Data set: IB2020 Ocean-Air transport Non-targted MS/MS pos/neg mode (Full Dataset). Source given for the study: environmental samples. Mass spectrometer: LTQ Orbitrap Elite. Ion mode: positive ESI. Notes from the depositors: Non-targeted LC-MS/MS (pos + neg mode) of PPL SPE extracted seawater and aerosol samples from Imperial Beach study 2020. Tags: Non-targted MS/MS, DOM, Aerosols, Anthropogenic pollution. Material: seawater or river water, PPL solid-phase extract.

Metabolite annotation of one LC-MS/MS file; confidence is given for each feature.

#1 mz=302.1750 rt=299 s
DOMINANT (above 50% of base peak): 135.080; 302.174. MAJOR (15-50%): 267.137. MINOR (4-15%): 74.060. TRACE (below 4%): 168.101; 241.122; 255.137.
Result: Fragments: 267.137 C18H19O2+, 135.080 C9H11O+, 74.060 C3H8NO+. Composition C18H24NO3+; not identified further. Likely class: Benzene and substituted derivatives.

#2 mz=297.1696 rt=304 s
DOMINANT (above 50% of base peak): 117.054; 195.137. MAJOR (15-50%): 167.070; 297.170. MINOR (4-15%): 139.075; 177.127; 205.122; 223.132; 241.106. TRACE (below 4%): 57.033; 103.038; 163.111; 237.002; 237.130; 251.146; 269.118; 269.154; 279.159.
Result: Assigned ions: 195.137 C12H19O2+, 117.054 C5H9O3+. Ion formula probably C16H25O5+.

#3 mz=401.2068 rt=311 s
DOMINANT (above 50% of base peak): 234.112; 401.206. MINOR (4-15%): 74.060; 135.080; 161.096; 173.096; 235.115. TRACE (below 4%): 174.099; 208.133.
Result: Main product ions: 234.112 C13H16NO3+, 173.096 C12H13O+, 135.080 C9H11O+. Likely formula C22H28N2O5 ([M+H]+, ion C22H29N2O5+).
Structure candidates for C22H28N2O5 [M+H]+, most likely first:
  CC(Cc1ccc(OCC2CNC(=O)O2)cc1)NCC(O)COc1ccccc1 (in silico), p=20%
  something else, p=80%

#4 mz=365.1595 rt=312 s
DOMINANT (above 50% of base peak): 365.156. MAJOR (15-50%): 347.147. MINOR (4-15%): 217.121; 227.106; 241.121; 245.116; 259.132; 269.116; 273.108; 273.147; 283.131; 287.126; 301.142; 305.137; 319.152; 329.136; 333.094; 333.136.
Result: Likely formula C19H24O7 ([M+H]+, ion C19H25O7+).

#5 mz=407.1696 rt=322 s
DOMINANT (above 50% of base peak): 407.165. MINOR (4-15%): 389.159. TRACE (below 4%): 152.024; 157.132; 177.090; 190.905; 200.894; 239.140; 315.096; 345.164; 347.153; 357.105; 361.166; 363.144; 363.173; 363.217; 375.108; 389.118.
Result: No confident match or formula.

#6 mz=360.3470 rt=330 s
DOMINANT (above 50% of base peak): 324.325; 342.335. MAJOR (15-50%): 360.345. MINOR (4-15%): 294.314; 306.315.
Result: Main product ions: 342.335 C21H44NO2+, 324.325 C21H42NO+, 294.314 C20H40N+. Likely formula C21H45NO3 ([M+H]+, ion C21H46NO3+).

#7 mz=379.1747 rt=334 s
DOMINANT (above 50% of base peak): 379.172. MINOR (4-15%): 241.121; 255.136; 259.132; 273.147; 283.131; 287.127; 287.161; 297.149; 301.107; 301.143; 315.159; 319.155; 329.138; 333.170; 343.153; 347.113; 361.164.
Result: Likely formula C20H26O7 ([M+H]+, ion C20H27O7+).

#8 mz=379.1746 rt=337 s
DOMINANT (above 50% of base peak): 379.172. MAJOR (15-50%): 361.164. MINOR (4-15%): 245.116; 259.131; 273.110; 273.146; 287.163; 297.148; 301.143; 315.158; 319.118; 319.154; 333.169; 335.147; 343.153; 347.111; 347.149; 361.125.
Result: Fragment formulas: 361.164 C20H25O6+, 333.169 C19H25O5+, 315.158 C19H23O4+. Likely formula C20H26O7 ([M+H]+, ion C20H27O7+).

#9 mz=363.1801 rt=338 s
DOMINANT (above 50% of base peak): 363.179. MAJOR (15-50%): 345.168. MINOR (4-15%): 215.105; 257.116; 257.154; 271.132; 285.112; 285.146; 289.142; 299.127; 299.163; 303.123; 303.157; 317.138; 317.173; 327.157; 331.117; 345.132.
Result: Likely formula C20H26O6 ([M+H]+, ion C20H27O6+).

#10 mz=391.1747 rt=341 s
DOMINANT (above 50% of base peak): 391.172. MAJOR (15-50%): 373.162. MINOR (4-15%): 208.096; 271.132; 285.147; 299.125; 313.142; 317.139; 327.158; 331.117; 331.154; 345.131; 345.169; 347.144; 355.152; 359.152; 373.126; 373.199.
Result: Assigned ions: 373.162 C21H25O6+, 345.169 C20H25O5+, 331.154 C19H23O5+, 327.158 C20H23O4+, 313.142 C19H21O4+, 285.147 C18H21O3+. Likely formula C21H26O7 ([M+H]+, ion C21H27O7+).

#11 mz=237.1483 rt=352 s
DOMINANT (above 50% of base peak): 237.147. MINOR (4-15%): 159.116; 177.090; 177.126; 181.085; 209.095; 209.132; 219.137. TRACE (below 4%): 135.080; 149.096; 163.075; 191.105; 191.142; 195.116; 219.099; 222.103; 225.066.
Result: Composition C14H21O3+; not identified further.

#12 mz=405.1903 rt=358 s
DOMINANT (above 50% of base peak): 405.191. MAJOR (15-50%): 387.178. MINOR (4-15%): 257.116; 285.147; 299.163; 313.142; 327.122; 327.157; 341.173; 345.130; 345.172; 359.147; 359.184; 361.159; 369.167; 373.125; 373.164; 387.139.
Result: Fragments: 387.178 C22H27O6+, 359.184 C21H27O5+, 341.173 C21H25O4+, 327.157 C20H23O4+. Likely formula C22H28O7 ([M+H]+, ion C22H29O7+). Likely class: Prenol lipids.

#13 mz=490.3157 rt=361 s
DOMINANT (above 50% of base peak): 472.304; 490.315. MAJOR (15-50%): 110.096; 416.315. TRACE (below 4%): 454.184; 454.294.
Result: Composition C28H44NO6+; not identified further.
Structure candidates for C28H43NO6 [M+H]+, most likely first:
  Borrelidin, CC1CC(C)CC(C)C(O)C(C#N)=CC=CCC(C2CCCC2C(=O)O)OC(=O)CC(O)C(C)C1, p=18%
  something else, p=82%

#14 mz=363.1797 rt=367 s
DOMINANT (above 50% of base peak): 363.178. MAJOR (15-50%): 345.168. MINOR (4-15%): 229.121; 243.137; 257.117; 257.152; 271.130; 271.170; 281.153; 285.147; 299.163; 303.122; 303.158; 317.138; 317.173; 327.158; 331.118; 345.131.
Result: Likely formula C20H26O6 ([M+H]+, ion C20H27O6+).

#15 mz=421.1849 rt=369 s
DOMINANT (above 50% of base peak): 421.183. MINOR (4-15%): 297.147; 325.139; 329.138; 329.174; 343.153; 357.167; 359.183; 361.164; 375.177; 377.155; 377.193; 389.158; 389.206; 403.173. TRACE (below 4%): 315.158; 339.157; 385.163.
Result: Likely formula C22H28O8 ([M+H]+, ion C22H29O8+).

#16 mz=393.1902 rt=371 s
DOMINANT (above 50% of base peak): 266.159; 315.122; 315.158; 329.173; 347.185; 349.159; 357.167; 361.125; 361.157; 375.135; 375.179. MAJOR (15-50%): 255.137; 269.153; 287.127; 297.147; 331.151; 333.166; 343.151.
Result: Main product ions: 375.179 C21H27O6+, 347.185 C20H27O5+, 329.173 C20H25O4+, 315.158 C19H23O4+, 315.122 C18H19O5+, 287.127 C17H19O4+. Composition C21H29O7+; not identified further.

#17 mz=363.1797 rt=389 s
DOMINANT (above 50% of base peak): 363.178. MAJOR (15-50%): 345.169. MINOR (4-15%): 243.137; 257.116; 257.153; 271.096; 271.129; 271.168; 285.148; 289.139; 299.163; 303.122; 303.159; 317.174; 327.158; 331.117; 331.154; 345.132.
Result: Peaks explained: 345.169 C20H25O5+, 317.174 C19H25O4+, 303.159 C18H23O4+, 299.163 C19H23O3+. Likely formula C20H26O6 ([M+H]+, ion C20H27O6+).

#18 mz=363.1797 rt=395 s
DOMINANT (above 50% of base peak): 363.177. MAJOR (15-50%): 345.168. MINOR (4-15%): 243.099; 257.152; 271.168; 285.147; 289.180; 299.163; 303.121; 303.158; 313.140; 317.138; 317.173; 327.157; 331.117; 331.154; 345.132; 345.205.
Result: Likely formula C20H26O6 ([M+H]+, ion C20H27O6+).

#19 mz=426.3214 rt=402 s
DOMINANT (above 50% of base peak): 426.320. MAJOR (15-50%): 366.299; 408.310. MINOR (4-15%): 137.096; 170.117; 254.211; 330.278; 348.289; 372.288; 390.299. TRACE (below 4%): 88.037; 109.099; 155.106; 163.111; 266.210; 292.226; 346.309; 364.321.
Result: Likely formula C24H43NO5 ([M+H]+, ion C24H44NO5+).

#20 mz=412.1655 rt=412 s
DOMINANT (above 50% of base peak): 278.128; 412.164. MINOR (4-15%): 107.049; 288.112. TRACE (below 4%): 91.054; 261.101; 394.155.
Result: [M+H]+ of Coelenteramide (C25H21N3O3); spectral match. c1ccccc1Cc1nc(-c2ccc(O)cc2)cnc1NC(=O)Cc1ccc(O)cc1. (Benzene and substituted derivatives)

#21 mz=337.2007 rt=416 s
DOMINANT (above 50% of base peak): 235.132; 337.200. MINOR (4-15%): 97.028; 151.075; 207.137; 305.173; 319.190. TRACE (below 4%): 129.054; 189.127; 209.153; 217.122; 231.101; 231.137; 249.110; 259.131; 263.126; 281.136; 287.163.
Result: Composition C19H29O5+; not identified further.

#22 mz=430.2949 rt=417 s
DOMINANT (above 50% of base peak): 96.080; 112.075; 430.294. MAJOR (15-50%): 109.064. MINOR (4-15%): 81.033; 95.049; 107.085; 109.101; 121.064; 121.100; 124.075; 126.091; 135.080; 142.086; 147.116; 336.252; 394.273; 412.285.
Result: Fragment formulas: 112.075 C6H10NO+, 109.064 C7H9O+, 96.080 C6H10N+. Composition C26H40NO4+; not identified further.

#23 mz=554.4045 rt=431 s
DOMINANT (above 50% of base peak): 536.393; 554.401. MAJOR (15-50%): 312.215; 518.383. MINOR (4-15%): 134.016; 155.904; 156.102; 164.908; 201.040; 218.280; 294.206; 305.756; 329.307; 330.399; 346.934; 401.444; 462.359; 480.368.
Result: Composition C31H56NO7+; not identified further.

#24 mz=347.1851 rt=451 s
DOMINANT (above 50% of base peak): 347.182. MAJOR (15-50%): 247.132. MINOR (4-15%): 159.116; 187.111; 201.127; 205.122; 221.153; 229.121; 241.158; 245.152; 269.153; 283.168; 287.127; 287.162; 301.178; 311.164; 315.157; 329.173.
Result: Composition C20H27O5+; not identified further.

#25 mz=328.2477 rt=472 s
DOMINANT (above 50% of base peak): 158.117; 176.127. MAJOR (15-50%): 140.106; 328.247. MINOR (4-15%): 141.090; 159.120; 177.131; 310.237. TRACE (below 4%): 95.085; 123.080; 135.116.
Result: C18H33NO4, [M+H]+, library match (level 2). SMILES CC(C)CC1NC(=O)CCCCCCCC(C)OC(=O)CC1O

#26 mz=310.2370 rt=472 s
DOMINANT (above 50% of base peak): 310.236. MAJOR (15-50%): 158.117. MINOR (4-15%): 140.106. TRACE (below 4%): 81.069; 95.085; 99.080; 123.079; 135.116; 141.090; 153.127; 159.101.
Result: Composition C18H32NO3+; not identified further.

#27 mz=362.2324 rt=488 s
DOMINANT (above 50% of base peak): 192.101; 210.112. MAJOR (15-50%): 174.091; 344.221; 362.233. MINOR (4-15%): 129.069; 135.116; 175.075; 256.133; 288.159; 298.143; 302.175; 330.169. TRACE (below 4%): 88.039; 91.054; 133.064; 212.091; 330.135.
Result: Peaks explained: 210.112 C11H16NO3+, 192.101 C11H14NO2+, 174.091 C11H12NO+. Likely formula C21H31NO4 ([M+H]+, ion C21H32NO4+).

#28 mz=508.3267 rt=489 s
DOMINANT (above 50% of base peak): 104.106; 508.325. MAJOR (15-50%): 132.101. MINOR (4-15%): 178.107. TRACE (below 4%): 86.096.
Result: Composition C28H46NO7+; not identified further.

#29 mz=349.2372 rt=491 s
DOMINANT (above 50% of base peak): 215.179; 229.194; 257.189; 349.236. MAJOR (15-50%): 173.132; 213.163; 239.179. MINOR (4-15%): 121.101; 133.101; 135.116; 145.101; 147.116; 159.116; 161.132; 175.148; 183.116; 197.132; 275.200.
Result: Composition C21H33O4+; not identified further.
